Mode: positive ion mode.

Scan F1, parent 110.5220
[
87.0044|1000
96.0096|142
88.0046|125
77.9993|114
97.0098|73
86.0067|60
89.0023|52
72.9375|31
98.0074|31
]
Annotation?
No annotation. RT = 6.4 min

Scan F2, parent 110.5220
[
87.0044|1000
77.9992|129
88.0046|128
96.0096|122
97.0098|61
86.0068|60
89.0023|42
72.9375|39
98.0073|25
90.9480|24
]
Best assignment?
No confident match or formula. RT = 6.1 min

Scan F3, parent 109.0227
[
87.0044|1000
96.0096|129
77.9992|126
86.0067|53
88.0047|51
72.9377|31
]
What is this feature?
Unknown. RT = 6.3 min

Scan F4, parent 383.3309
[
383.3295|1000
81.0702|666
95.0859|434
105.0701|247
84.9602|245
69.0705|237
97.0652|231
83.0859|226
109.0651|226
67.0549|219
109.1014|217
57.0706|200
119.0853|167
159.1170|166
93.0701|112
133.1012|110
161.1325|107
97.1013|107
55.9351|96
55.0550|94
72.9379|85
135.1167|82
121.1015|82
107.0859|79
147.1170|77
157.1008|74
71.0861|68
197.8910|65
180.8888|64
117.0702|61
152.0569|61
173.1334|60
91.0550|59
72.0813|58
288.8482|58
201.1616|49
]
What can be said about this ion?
The ion is C27H43O+. Likely class: Steroids and steroid derivatives. Estimated probability 0.98. RT = 6.6 min.
Possible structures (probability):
CC1=C(C#CC2=CCCC3(C)C2CCC3C(C)CCCC(C)C)CC(O)CC1 as [M+H]+ (0.19)
CC(C)=CCCC(C)C1CCC2C3CC=C4CC(O)C=CC4(C)C3CCC12C as [M+H]+ (0.08)
alfacalcidol, C=C1C(=CC=C2CCCC3(C)C2CCC3C(C)CCCC(C)C)CC(O)CC1O as [M+H-H2O]+ (0.06)
CC(C=O)CCCC(C)C1CCC2C3C=CC4=CCCCC4(C)C3CCC12C as [M+H]+ (0.04)
something else (0.63)
Peak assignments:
55.0550 C4H7+
57.0706 C4H9+
67.0549 C5H7+
69.0705 C5H9+
71.0861 C5H11+
81.0702 C6H9+
83.0859 C6H11+
91.0550 C7H7+
93.0701 C7H9+
95.0859 C7H11+
97.0652 C6H9O+
97.1013 C7H13+
105.0701 C8H9+
107.0859 C8H11+
109.0651 C7H9O+
109.1014 C8H13+
117.0702 C9H9+
119.0853 C9H11+
121.1015 C9H13+
133.1012 C10H13+
135.1167 C10H15+
147.1170 C11H15+
157.1008 C12H13+
159.1170 C12H15+
161.1325 C12H17+
173.1334 C13H17+
383.3295 C27H43O+ precursor

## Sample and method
Sample origin: Mus musculus
Acquired on: Q Exactive Plus
Time: 17 days after infection
Treatment: infected, carnitine
Material: oesophagus
Health: acute Chagas disease
Method: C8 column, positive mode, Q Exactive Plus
Strain: C3H/HeJ
Dataset: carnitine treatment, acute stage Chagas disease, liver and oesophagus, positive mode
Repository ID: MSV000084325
